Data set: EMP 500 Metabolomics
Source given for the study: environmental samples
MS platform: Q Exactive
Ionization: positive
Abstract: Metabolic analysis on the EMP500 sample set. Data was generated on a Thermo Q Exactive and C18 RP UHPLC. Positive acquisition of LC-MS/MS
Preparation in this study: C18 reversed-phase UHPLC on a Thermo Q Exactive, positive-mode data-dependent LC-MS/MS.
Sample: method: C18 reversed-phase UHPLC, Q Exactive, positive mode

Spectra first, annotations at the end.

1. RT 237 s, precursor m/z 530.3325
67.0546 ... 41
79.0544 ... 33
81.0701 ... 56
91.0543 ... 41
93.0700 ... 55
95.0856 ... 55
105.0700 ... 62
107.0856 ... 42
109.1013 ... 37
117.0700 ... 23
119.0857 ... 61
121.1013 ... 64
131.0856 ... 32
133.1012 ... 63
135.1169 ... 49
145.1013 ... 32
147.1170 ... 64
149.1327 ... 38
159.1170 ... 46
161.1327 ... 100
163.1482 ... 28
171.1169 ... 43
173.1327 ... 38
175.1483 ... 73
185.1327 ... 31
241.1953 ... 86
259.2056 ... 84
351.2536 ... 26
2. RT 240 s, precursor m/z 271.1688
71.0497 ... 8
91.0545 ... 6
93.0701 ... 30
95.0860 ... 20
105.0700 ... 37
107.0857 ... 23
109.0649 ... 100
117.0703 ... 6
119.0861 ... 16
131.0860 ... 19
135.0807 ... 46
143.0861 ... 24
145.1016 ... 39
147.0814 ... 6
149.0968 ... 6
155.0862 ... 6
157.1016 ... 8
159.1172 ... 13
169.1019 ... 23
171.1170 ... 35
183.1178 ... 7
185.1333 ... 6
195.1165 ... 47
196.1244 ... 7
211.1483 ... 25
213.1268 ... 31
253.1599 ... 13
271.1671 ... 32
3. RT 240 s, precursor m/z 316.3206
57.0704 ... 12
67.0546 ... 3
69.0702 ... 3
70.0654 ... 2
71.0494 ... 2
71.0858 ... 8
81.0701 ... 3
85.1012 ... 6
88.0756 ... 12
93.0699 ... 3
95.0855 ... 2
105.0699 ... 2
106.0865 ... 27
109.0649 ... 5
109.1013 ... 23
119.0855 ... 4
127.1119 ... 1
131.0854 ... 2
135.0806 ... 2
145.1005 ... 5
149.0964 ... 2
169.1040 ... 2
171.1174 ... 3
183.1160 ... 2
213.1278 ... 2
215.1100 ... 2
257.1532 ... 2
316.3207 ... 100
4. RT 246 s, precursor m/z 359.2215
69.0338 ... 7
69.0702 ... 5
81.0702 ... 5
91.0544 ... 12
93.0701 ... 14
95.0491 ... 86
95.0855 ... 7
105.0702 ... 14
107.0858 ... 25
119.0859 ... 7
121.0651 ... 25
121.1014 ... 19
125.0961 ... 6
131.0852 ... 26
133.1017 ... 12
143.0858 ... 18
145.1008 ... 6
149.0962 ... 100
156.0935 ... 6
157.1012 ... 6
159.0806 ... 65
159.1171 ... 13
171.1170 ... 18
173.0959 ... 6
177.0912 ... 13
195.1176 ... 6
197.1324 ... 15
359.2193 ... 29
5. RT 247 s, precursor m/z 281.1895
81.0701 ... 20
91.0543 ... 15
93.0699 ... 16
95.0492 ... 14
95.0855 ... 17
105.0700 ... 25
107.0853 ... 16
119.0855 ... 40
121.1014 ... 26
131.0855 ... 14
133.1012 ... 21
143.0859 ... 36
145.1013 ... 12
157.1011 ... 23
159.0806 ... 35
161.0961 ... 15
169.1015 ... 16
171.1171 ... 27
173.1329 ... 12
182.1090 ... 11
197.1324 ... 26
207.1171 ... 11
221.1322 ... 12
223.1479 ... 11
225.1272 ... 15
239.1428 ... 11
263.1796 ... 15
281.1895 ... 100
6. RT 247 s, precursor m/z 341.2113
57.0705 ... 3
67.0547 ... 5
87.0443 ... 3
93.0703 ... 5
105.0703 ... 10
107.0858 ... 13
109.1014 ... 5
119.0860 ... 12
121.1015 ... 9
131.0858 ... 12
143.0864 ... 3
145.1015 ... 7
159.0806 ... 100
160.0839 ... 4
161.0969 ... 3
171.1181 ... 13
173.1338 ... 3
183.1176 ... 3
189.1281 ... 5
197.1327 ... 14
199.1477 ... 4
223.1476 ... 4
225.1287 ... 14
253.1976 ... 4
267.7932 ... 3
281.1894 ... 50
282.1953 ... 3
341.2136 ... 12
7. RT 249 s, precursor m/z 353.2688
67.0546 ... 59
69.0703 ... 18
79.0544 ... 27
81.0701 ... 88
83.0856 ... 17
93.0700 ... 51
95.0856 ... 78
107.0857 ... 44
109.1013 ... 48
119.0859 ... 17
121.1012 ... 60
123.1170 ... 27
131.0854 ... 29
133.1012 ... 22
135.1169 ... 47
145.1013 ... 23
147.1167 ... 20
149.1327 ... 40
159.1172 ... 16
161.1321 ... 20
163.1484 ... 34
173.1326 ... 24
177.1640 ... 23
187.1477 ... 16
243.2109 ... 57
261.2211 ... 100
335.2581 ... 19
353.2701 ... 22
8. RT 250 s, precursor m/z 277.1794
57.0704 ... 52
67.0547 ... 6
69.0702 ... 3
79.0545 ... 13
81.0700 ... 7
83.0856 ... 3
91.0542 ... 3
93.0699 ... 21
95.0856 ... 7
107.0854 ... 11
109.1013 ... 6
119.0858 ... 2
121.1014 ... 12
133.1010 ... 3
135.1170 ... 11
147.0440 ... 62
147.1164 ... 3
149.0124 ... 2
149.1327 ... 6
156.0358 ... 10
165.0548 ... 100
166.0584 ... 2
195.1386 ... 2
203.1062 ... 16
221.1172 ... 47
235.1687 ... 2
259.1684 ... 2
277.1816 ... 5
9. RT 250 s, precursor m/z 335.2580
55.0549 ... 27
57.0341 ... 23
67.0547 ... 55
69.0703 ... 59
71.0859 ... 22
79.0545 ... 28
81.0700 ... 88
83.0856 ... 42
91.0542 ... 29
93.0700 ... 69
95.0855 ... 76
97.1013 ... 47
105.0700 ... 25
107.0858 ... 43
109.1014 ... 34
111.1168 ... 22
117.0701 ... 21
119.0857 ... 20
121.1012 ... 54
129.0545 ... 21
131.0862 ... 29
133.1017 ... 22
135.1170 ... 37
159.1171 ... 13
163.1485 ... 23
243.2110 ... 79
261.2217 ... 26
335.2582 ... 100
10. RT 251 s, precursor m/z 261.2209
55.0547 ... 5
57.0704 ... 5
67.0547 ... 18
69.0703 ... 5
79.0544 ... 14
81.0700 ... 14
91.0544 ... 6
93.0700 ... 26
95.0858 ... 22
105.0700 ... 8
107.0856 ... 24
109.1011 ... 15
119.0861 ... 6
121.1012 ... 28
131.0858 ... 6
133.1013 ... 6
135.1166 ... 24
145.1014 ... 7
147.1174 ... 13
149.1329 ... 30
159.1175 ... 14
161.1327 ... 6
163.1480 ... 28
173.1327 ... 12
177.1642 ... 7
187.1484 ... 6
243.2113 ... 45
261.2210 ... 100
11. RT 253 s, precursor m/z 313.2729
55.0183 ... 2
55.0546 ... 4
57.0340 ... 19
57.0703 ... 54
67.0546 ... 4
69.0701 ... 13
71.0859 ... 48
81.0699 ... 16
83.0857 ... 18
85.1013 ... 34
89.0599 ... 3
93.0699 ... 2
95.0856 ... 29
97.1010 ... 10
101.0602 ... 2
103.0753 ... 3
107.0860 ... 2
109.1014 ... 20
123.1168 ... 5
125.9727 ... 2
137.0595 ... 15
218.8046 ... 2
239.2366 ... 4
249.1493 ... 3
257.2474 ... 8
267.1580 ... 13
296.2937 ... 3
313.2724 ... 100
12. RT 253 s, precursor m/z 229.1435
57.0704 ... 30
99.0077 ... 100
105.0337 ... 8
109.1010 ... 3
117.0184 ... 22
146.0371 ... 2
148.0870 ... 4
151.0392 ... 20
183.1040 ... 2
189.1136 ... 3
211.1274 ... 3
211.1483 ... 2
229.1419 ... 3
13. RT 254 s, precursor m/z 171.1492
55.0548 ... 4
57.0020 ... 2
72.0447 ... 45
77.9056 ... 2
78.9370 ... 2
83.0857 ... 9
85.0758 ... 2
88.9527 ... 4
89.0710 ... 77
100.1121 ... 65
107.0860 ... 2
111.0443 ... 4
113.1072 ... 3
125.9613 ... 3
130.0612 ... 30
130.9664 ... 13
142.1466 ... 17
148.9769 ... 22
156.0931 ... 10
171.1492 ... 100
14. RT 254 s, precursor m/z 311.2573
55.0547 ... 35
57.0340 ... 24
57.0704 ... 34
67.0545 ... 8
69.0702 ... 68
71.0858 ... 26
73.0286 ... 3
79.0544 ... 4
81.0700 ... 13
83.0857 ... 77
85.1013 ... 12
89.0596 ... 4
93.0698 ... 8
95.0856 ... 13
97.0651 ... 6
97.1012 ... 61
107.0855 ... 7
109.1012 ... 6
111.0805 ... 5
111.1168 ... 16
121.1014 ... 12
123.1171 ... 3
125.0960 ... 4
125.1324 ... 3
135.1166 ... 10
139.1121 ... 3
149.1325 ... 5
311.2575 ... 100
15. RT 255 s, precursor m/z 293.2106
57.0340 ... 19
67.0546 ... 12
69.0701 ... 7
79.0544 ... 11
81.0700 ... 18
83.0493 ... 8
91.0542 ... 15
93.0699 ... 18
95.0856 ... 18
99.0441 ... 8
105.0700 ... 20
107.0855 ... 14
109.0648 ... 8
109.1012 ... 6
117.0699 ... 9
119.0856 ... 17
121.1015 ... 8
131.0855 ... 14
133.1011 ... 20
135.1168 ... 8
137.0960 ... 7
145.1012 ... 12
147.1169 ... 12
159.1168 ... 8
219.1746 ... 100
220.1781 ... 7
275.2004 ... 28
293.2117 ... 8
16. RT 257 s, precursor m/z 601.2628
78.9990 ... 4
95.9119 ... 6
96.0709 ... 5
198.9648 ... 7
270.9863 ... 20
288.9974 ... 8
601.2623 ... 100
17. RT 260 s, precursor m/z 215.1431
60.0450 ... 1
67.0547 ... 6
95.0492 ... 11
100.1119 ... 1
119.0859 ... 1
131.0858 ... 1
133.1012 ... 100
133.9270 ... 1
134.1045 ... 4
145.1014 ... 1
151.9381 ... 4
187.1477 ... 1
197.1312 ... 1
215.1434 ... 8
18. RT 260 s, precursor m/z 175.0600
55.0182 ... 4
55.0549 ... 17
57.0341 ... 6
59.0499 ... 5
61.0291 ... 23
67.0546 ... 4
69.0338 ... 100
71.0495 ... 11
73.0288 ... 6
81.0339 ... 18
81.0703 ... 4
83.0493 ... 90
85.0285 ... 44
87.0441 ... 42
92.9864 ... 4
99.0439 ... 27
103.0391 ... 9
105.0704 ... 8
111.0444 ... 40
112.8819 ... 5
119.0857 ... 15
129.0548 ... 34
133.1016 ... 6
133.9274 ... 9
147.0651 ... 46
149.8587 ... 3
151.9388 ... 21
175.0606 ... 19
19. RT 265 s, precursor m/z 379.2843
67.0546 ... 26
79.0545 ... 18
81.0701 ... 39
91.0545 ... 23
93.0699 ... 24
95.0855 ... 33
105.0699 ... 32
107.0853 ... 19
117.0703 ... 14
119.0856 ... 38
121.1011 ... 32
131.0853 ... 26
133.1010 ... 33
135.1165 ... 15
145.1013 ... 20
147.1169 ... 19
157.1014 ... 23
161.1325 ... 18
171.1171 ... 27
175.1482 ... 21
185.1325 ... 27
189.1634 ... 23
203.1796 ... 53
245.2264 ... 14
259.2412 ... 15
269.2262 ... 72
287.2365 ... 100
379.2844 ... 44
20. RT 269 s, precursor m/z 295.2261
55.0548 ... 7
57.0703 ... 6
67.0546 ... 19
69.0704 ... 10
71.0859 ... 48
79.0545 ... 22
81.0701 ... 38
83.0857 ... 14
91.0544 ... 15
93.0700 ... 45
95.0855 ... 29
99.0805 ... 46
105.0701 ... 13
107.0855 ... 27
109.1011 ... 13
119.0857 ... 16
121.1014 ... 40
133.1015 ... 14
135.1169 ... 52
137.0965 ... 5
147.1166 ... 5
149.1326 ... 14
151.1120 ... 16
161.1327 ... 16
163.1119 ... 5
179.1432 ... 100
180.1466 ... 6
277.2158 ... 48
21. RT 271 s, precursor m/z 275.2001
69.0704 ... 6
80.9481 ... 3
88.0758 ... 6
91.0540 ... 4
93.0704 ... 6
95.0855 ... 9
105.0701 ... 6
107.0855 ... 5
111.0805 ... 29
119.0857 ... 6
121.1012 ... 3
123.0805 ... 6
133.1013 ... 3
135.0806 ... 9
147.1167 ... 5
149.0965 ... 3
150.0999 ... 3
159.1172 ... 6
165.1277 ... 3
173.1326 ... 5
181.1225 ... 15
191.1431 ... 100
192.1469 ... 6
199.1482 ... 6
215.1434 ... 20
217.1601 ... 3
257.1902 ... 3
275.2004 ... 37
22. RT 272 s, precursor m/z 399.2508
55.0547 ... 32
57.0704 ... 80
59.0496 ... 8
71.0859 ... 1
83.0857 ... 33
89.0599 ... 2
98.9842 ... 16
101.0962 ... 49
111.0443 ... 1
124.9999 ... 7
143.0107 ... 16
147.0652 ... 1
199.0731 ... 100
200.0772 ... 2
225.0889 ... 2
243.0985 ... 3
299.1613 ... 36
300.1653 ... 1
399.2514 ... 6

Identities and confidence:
1 (530.3325): Likely formula C27H44O9 ([M+NH4]+, ion C27H48NO9+).
Peaks: m/z 67.0546 C5H7+; m/z 79.0544 C6H7+; m/z 81.0701 C6H9+; m/z 91.0543 C7H7+; m/z 93.0700 C7H9+; m/z 95.0856 C7H11+; m/z 105.0700 C8H9+; m/z 107.0856 C8H11+; m/z 109.1013 C8H13+; m/z 117.0700 C9H9+; m/z 119.0857 C9H11+; m/z 121.1013 C9H13+; m/z 131.0856 C10H11+; m/z 133.1012 C10H13+; m/z 135.1169 C10H15+; m/z 145.1013 C11H13+; m/z 147.1170 C11H15+; m/z 149.1327 C11H17+; m/z 159.1170 C12H15+; m/z 161.1327 C12H17+; m/z 163.1482 C12H19+; m/z 171.1169 C13H15+; m/z 173.1327 C13H17+; m/z 175.1483 C13H19+; m/z 185.1327 C14H17+; m/z 241.1953 C18H25+; m/z 259.2056 C18H27O+; m/z 351.2536 C21H35O4+ (C6H13NO5 lost)
2 (271.1688): The ion is C18H23O2+.
Peaks: m/z 71.0497 C4H7O+; m/z 91.0545 C7H7+ (C11H16O2 lost); m/z 93.0701 C7H9+ (C11H14O2 lost); m/z 95.0860 C7H11+ (C11H12O2 lost); m/z 105.0700 C8H9+ (C10H14O2 lost); m/z 107.0857 C8H11+ (C10H12O2 lost); m/z 109.0649 C7H9O+ (C11H14O lost); m/z 117.0703 C9H9+ (C9H14O2 lost); m/z 119.0861 C9H11+ (C9H12O2 lost); m/z 131.0860 C10H11+ (C8H12O2 lost); m/z 135.0807 C9H11O+ (C9H12O lost); m/z 143.0861 C11H11+ (C7H12O2 lost); m/z 145.1016 C11H13+ (C7H10O2 lost); m/z 147.0814 C10H11O+ (C8H12O lost); m/z 149.0968 C10H13O+ (C8H10O lost); m/z 155.0862 C12H11+ (C6H12O2 lost); m/z 157.1016 C12H13+ (C6H10O2 lost); m/z 159.1172 C12H15+ (C6H8O2 lost); m/z 169.1019 C13H13+ (C5H10O2 lost); m/z 171.1170 C13H15+ (C5H8O2 lost); m/z 183.1178 C14H15+ (C4H8O2 lost); m/z 185.1333 C14H17+ (C4H6O2 lost); m/z 195.1165 C15H15+ (C3H8O2 lost); m/z 211.1483 C16H19+ (C2H4O2 lost); m/z 213.1268 C15H17O+ (C3H6O lost); m/z 253.1599 C18H21O+ (H2O lost); m/z 271.1671 C18H23O2+ (precursor)
3 (316.3206): The ion is C19H42NO2+.
Peaks: m/z 57.0704 C4H9+; m/z 67.0546 C5H7+; m/z 69.0702 C5H9+; m/z 71.0494 C4H7O+; m/z 71.0858 C5H11+; m/z 81.0701 C6H9+; m/z 85.1012 C6H13+; m/z 93.0699 C7H9+; m/z 95.0855 C7H11+; m/z 109.1013 C8H13+; m/z 127.1119 C8H15O+ (C11H27NO lost); m/z 316.3207 C19H42NO2+ (precursor)
4 (359.2215): The ion is C22H31O4+.
Peaks: m/z 69.0338 C4H5O+; m/z 69.0702 C5H9+; m/z 81.0702 C6H9+; m/z 91.0544 C7H7+; m/z 93.0701 C7H9+; m/z 95.0491 C6H7O+; m/z 95.0855 C7H11+; m/z 105.0702 C8H9+; m/z 107.0858 C8H11+; m/z 119.0859 C9H11+; m/z 121.0651 C8H9O+; m/z 121.1014 C9H13+; m/z 125.0961 C8H13O+; m/z 131.0852 C10H11+; m/z 133.1017 C10H13+; m/z 143.0858 C11H11+; m/z 145.1008 C11H13+; m/z 149.0962 C10H13O+; m/z 157.1012 C12H13+; m/z 159.0806 C11H11O+; m/z 159.1171 C12H15+; m/z 171.1170 C13H15+ (C9H16O4 lost); m/z 173.0959 C12H13O+ (C10H18O3 lost); m/z 177.0912 C11H13O2+ (C11H18O2 lost); m/z 195.1176 C15H15+ (C7H16O4 lost); m/z 197.1324 C15H17+ (C7H14O4 lost); m/z 359.2193 C22H31O4+ (precursor)
5 (281.1895): The ion is C20H25O+.
Peaks: m/z 81.0701 C6H9+; m/z 91.0543 C7H7+ (C13H18O lost); m/z 93.0699 C7H9+ (C13H16O lost); m/z 95.0492 C6H7O+ (C14H18 lost); m/z 95.0855 C7H11+ (C13H14O lost); m/z 105.0700 C8H9+ (C12H16O lost); m/z 107.0853 C8H11+ (C12H14O lost); m/z 119.0855 C9H11+ (C11H14O lost); m/z 121.1014 C9H13+ (C11H12O lost); m/z 131.0855 C10H11+ (C10H14O lost); m/z 133.1012 C10H13+ (C10H12O lost); m/z 143.0859 C11H11+ (C9H14O lost); m/z 145.1013 C11H13+ (C9H12O lost); m/z 157.1011 C12H13+ (C8H12O lost); m/z 159.0806 C11H11O+ (C9H14 lost); m/z 161.0961 C11H13O+ (C9H12 lost); m/z 169.1015 C13H13+ (C7H12O lost); m/z 171.1171 C13H15+ (C7H10O lost); m/z 173.1329 C13H17+ (C7H8O lost); m/z 182.1090 C14H14+•; m/z 197.1324 C15H17+ (C5H8O lost); m/z 207.1171 C16H15+ (C4H10O lost); m/z 221.1322 C17H17+ (C3H8O lost); m/z 223.1479 C17H19+ (C3H6O lost); m/z 225.1272 C16H17O+ (C4H8 lost); m/z 239.1428 C17H19O+ (C3H6 lost); m/z 263.1796 C20H23+ (H2O lost); m/z 281.1895 C20H25O+ (precursor)
6 (341.2113): The ion is C22H29O3+.
Structure candidates, most likely first: 9% CC(=O)OC(=O)C=C(C)C=CC=C(C)C=CC1=C(C)C=CCC1(C)C as [M+H]+; 4% CC(=O)OC1CC(C)(C)C(=C=CC(C)=CC=CC(C)=CC=O)C(C)(O)C1 as [M+H-H2O]+; 87% not listed
Peaks: m/z 67.0547 C5H7+; m/z 93.0703 C7H9+; m/z 105.0703 C8H9+; m/z 107.0858 C8H11+; m/z 109.1014 C8H13+; m/z 119.0860 C9H11+; m/z 121.1015 C9H13+; m/z 131.0858 C10H11+; m/z 145.1015 C11H13+ (C11H16O3 lost); m/z 159.0806 C11H11O+ (C11H18O2 lost); m/z 189.1281 C13H17O+ (C9H12O2 lost); m/z 197.1327 C15H17+ (C7H12O3 lost); m/z 199.1477 C15H19+ (C7H10O3 lost); m/z 225.1287 C16H17O+ (C6H12O2 lost); m/z 281.1894 C20H25O+ (C2H4O2 lost); m/z 341.2136 C22H29O3+ (precursor)
7 (353.2688): The ion is C21H37O4+.
Peaks: m/z 67.0546 C5H7+; m/z 69.0703 C5H9+; m/z 79.0544 C6H7+; m/z 81.0701 C6H9+; m/z 83.0856 C6H11+; m/z 93.0700 C7H9+; m/z 95.0856 C7H11+; m/z 107.0857 C8H11+; m/z 109.1013 C8H13+; m/z 119.0859 C9H11+; m/z 121.1012 C9H13+; m/z 123.1170 C9H15+; m/z 131.0854 C10H11+; m/z 133.1012 C10H13+; m/z 135.1169 C10H15+; m/z 145.1013 C11H13+; m/z 147.1167 C11H15+; m/z 149.1327 C11H17+; m/z 159.1172 C12H15+ (C9H22O4 lost); m/z 161.1321 C12H17+ (C9H20O4 lost); m/z 163.1484 C12H19+ (C9H18O4 lost); m/z 173.1326 C13H17+ (C8H20O4 lost); m/z 177.1640 C13H21+ (C8H16O4 lost); m/z 187.1477 C14H19+ (C7H18O4 lost); m/z 243.2109 C18H27+ (C3H10O4 lost); m/z 261.2211 C18H29O+ (C3H8O3 lost); m/z 335.2581 C21H35O3+ (H2O lost); m/z 353.2701 C21H37O4+ (precursor)
8 (277.1794): The ion is C17H25O3+.
Peaks: m/z 57.0704 C4H9+; m/z 67.0547 C5H7+; m/z 79.0545 C6H7+ (C11H18O3 lost); m/z 81.0700 C6H9+ (C11H16O3 lost); m/z 93.0699 C7H9+ (C10H16O3 lost); m/z 95.0856 C7H11+ (C10H14O3 lost); m/z 107.0854 C8H11+ (C9H14O3 lost); m/z 109.1013 C8H13+ (C9H12O3 lost); m/z 121.1014 C9H13+ (C8H12O3 lost); m/z 135.1170 C10H15+ (C7H10O3 lost); m/z 147.0440 C9H7O2+ (C8H18O lost); m/z 149.1327 C11H17+ (C6H8O3 lost); m/z 165.0548 C9H9O3+ (C8H16 lost); m/z 203.1062 C13H15O2+ (C4H10O lost); m/z 221.1172 C13H17O3+ (C4H8 lost); m/z 277.1816 C17H25O3+ (precursor)
9 (335.2580): The ion is C21H35O3+. May be an in-source fragment of 7.
Peaks: m/z 55.0549 C4H7+; m/z 57.0341 C3H5O+; m/z 67.0547 C5H7+; m/z 69.0703 C5H9+; m/z 71.0859 C5H11+; m/z 79.0545 C6H7+; m/z 81.0700 C6H9+; m/z 83.0856 C6H11+; m/z 91.0542 C7H7+; m/z 93.0700 C7H9+; m/z 95.0855 C7H11+; m/z 97.1013 C7H13+; m/z 105.0700 C8H9+; m/z 107.0858 C8H11+; m/z 109.1014 C8H13+; m/z 111.1168 C8H15+; m/z 117.0701 C9H9+; m/z 119.0857 C9H11+; m/z 121.1012 C9H13+; m/z 129.0545 C6H9O3+; m/z 131.0862 C10H11+; m/z 133.1017 C10H13+; m/z 135.1170 C10H15+; m/z 159.1171 C12H15+ (C9H20O3 lost); m/z 163.1485 C12H19+ (C9H16O3 lost); m/z 243.2110 C18H27+ (C3H8O3 lost); m/z 261.2217 C18H29O+ (C3H6O2 lost); m/z 335.2582 C21H35O3+ (precursor)
10 (261.2209): The ion is C18H29O+.
Peaks: m/z 55.0547 C4H7+; m/z 57.0704 C4H9+; m/z 67.0547 C5H7+ (C13H22O lost); m/z 69.0703 C5H9+ (C13H20O lost); m/z 79.0544 C6H7+ (C12H22O lost); m/z 81.0700 C6H9+ (C12H20O lost); m/z 91.0544 C7H7+ (C11H22O lost); m/z 93.0700 C7H9+ (C11H20O lost); m/z 95.0858 C7H11+ (C11H18O lost); m/z 105.0700 C8H9+ (C10H20O lost); m/z 107.0856 C8H11+ (C10H18O lost); m/z 109.1011 C8H13+ (C10H16O lost); m/z 119.0861 C9H11+ (C9H18O lost); m/z 121.1012 C9H13+ (C9H16O lost); m/z 131.0858 C10H11+ (C8H18O lost); m/z 133.1013 C10H13+ (C8H16O lost); m/z 135.1166 C10H15+ (C8H14O lost); m/z 145.1014 C11H13+ (C7H16O lost); m/z 147.1174 C11H15+ (C7H14O lost); m/z 149.1329 C11H17+ (C7H12O lost); m/z 159.1175 C12H15+ (C6H14O lost); m/z 161.1327 C12H17+ (C6H12O lost); m/z 163.1480 C12H19+ (C6H10O lost); m/z 173.1327 C13H17+ (C5H12O lost); m/z 177.1642 C13H21+ (C5H8O lost); m/z 187.1484 C14H19+ (C4H10O lost); m/z 243.2113 C18H27+ (H2O lost); m/z 261.2210 C18H29O+ (precursor)
11 (313.2729): The ion is C19H37O3+.
Peaks: m/z 55.0546 C4H7+; m/z 57.0340 C3H5O+; m/z 57.0703 C4H9+; m/z 67.0546 C5H7+; m/z 69.0701 C5H9+; m/z 71.0859 C5H11+; m/z 81.0699 C6H9+; m/z 83.0857 C6H11+; m/z 85.1013 C6H13+; m/z 93.0699 C7H9+; m/z 95.0856 C7H11+; m/z 97.1010 C7H13+; m/z 103.0753 C5H11O2+; m/z 109.1014 C8H13+; m/z 123.1168 C9H15+ (C10H22O3 lost); m/z 239.2366 C16H31O+ (C3H6O2 lost); m/z 257.2474 C16H33O2+ (C3H4O lost); m/z 313.2724 C19H37O3+ (precursor)
12 (229.1435): Likely formula C12H20O4 ([M+H]+, ion C12H21O4+).
Structure candidates for C12H20O4 [M+H]+, most likely first: 30% bis(2-methylpropyl) (E)-but-2-enedioate, CC(C)COC(=O)C=CC(=O)OCC(C)C; 29% Dibutyl maleate, CCCCOC(=O)C=CC(=O)OCCCC; 5% bis(2-methylpropyl) 2-methylidenepropanedioate, C=C(C(=O)OCC(C)C)C(=O)OCC(C)C; 36% not listed
Peaks: m/z 57.0704 C4H9+ (C8H12O4 lost); m/z 99.0077 C4H3O3+ (C8H18O lost); m/z 105.0337 C7H5O+ (C5H16O3 lost); m/z 117.0184 C4H5O4+ (C8H16 lost); m/z 229.1419 C12H21O4+ (precursor)
13 (171.1492): Likely formula C9H18N2O ([M+H]+, ion C9H19N2O+).
Peaks: m/z 55.0548 C4H7+ (C5H12N2O lost); m/z 72.0447 C3H6NO+ (C6H13N lost); m/z 83.0857 C6H11+ (C3H8N2O lost); m/z 89.0710 C3H9N2O+ (C6H10 lost); m/z 100.1121 C6H14N+ (C3H5NO lost); m/z 171.1492 C9H19N2O+ (precursor)
14 (311.2573): The ion is C19H35O3+.
Peaks: m/z 55.0547 C4H7+; m/z 57.0340 C3H5O+; m/z 57.0704 C4H9+; m/z 67.0545 C5H7+; m/z 69.0702 C5H9+; m/z 71.0858 C5H11+; m/z 73.0286 C3H5O2+; m/z 79.0544 C6H7+; m/z 81.0700 C6H9+; m/z 83.0857 C6H11+; m/z 85.1013 C6H13+; m/z 93.0698 C7H9+; m/z 95.0856 C7H11+; m/z 97.0651 C6H9O+; m/z 97.1012 C7H13+; m/z 107.0855 C8H11+; m/z 109.1012 C8H13+; m/z 111.0805 C7H11O+; m/z 111.1168 C8H15+; m/z 121.1014 C9H13+ (C10H22O3 lost); m/z 123.1171 C9H15+ (C10H20O3 lost); m/z 125.0960 C8H13O+ (C11H22O2 lost); m/z 125.1324 C9H17+ (C10H18O3 lost); m/z 135.1166 C10H15+ (C9H20O3 lost); m/z 149.1325 C11H17+ (C8H18O3 lost); m/z 311.2575 C19H35O3+ (precursor)
15 (293.2106): The ion is C18H29O3+. Possibly formed in the source.
Peaks: m/z 57.0340 C3H5O+; m/z 67.0546 C5H7+; m/z 69.0701 C5H9+; m/z 79.0544 C6H7+; m/z 81.0700 C6H9+; m/z 83.0493 C5H7O+; m/z 91.0542 C7H7+; m/z 93.0699 C7H9+; m/z 95.0856 C7H11+ (C11H18O3 lost); m/z 99.0441 C5H7O2+ (C13H22O lost); m/z 105.0700 C8H9+ (C10H20O3 lost); m/z 107.0855 C8H11+ (C10H18O3 lost); m/z 109.0648 C7H9O+ (C11H20O2 lost); m/z 109.1012 C8H13+ (C10H16O3 lost); m/z 117.0699 C9H9+ (C9H20O3 lost); m/z 119.0856 C9H11+ (C9H18O3 lost); m/z 121.1015 C9H13+ (C9H16O3 lost); m/z 131.0855 C10H11+ (C8H18O3 lost); m/z 133.1011 C10H13+ (C8H16O3 lost); m/z 135.1168 C10H15+ (C8H14O3 lost); m/z 137.0960 C9H13O+ (C9H16O2 lost); m/z 145.1012 C11H13+ (C7H16O3 lost); m/z 147.1169 C11H15+ (C7H14O3 lost); m/z 159.1168 C12H15+ (C6H14O3 lost); m/z 219.1746 C15H23O+ (C3H6O2 lost); m/z 275.2004 C18H27O2+ (H2O lost); m/z 293.2117 C18H29O3+ (precursor)
16 (601.2628): Not annotated.
17 (215.1431): Best ion formula, uncertain: C15H19O+.
Peaks: m/z 67.0547 C5H7+ (C10H12O lost); m/z 95.0492 C6H7O+ (C9H12 lost); m/z 133.1012 C10H13+ (C5H6O lost); m/z 215.1434 C15H19O+ (precursor)
18 (175.0600): The ion is C7H11O5+.
Peaks: m/z 55.0549 C4H7+ (C3H4O5 lost); m/z 57.0341 C3H5O+ (C4H6O4 lost); m/z 59.0499 C3H7O+ (C4H4O4 lost); m/z 61.0291 C2H5O2+ (C5H6O3 lost); m/z 67.0546 C5H7+ (C2H4O5 lost); m/z 69.0338 C4H5O+ (C3H6O4 lost); m/z 71.0495 C4H7O+ (C3H4O4 lost); m/z 73.0288 C3H5O2+ (C4H6O3 lost); m/z 81.0339 C5H5O+ (C2H6O4 lost); m/z 83.0493 C5H7O+ (C2H4O4 lost); m/z 85.0285 C4H5O2+ (C3H6O3 lost); m/z 87.0441 C4H7O2+ (C3H4O3 lost); m/z 99.0439 C5H7O2+ (C2H4O3 lost); m/z 103.0391 C4H7O3+ (C3H4O2 lost); m/z 111.0444 C6H7O2+ (CH2O2 + H2O lost); m/z 129.0548 C6H9O3+ (CH2O2 lost); m/z 147.0651 C6H11O4+ (CO lost); m/z 175.0606 C7H11O5+ (precursor)
19 (379.2843): The ion is C23H39O4+. Likely class: Glycerolipids.
Peaks: m/z 67.0546 C5H7+; m/z 79.0545 C6H7+; m/z 81.0701 C6H9+; m/z 91.0545 C7H7+; m/z 93.0699 C7H9+; m/z 95.0855 C7H11+; m/z 105.0699 C8H9+; m/z 107.0853 C8H11+; m/z 117.0703 C9H9+; m/z 119.0856 C9H11+; m/z 121.1011 C9H13+; m/z 131.0853 C10H11+; m/z 133.1010 C10H13+; m/z 135.1165 C10H15+; m/z 145.1013 C11H13+; m/z 147.1169 C11H15+; m/z 157.1014 C12H13+; m/z 161.1325 C12H17+; m/z 171.1171 C13H15+; m/z 175.1482 C13H19+; m/z 185.1325 C14H17+ (C9H22O4 lost); m/z 189.1634 C14H21+ (C9H18O4 lost); m/z 203.1796 C15H23+ (C8H16O4 lost); m/z 245.2264 C18H29+ (C5H10O4 lost); m/z 259.2412 C19H31+ (C4H8O4 lost); m/z 269.2262 C20H29+ (C3H10O4 lost); m/z 287.2365 C20H31O+ (C3H8O3 lost); m/z 379.2844 C23H39O4+ (precursor)
20 (295.2261): Lipid FA 18:3;O (C18H30O3, [M+H]+), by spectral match.
Peaks: m/z 55.0548 C4H7+; m/z 67.0546 C5H7+; m/z 69.0704 C5H9+; m/z 71.0859 C5H11+; m/z 79.0545 C6H7+; m/z 81.0701 C6H9+; m/z 83.0857 C6H11+; m/z 91.0544 C7H7+; m/z 93.0700 C7H9+; m/z 95.0855 C7H11+; m/z 99.0805 C6H11O+ (C12H20O2 lost); m/z 105.0701 C8H9+ (C10H22O3 lost); m/z 107.0855 C8H11+ (C10H20O3 lost); m/z 109.1011 C8H13+ (C10H18O3 lost); m/z 119.0857 C9H11+ (C9H20O3 lost); m/z 121.1014 C9H13+ (C9H18O3 lost); m/z 133.1015 C10H13+ (C8H18O3 lost); m/z 135.1169 C10H15+ (C8H16O3 lost); m/z 137.0965 C9H13O+ (C9H18O2 lost); m/z 147.1166 C11H15+ (C7H16O3 lost); m/z 149.1326 C11H17+ (C7H14O3 lost); m/z 151.1120 C10H15O+ (C8H16O2 lost); m/z 161.1327 C12H17+ (C6H14O3 lost); m/z 163.1119 C11H15O+ (C7H16O2 lost); m/z 179.1432 C12H19O+ (C6H12O2 lost); m/z 277.2158 C18H29O2+ (H2O lost)
21 (275.2001): The ion is C18H27O2+.
Peaks: m/z 69.0704 C5H9+; m/z 91.0540 C7H7+ (C11H20O2 lost); m/z 93.0704 C7H9+ (C11H18O2 lost); m/z 95.0855 C7H11+ (C11H16O2 lost); m/z 105.0701 C8H9+ (C10H18O2 lost); m/z 107.0855 C8H11+ (C10H16O2 lost); m/z 111.0805 C7H11O+ (C11H16O lost); m/z 119.0857 C9H11+ (C9H16O2 lost); m/z 123.0805 C8H11O+ (C10H16O lost); m/z 135.0806 C9H11O+ (C9H16O lost); m/z 147.1167 C11H15+ (C7H12O2 lost); m/z 159.1172 C12H15+ (C6H12O2 lost); m/z 173.1326 C13H17+ (C5H10O2 lost); m/z 181.1225 C11H17O2+ (C7H10 lost); m/z 191.1431 C13H19O+ (C5H8O lost); m/z 199.1482 C15H19+ (C3H8O2 lost); m/z 215.1434 C15H19O+ (C3H8O lost); m/z 275.2004 C18H27O2+ (precursor)
22 (399.2508): Best structure, with high confidence: Tri(butoxyethyl)phosphate, CCCCOCCOP(=O)(OCCOCCCC)OCCOCCCC (C18H39O7P, [M+H]+). Likely class: Organic phosphoric acids and derivatives.
Structure candidates for C18H39O7P [M+H]+, most likely first: 97% Tri(butoxyethyl)phosphate, CCCCOCCOP(=O)(OCCOCCCC)OCCOCCCC; 3% not listed
Peaks: m/z 55.0547 C4H7+; m/z 57.0704 C4H9+ (piece *CCCC); m/z 59.0496 C3H7O+; m/z 83.0857 C6H11+; m/z 98.9842 H4O4P+; m/z 101.0962 C6H13O+ (piece *CCOCCCC); m/z 124.9999 C2H6O4P+; m/z 143.0107 C2H8O5P+; m/z 199.0731 C6H16O5P+; m/z 299.1613 C12H28O6P+ (piece *OP(=O)(OCCOCCCC)OCCOCCCC); m/z 399.2514 C18H40O7P+ (precursor)
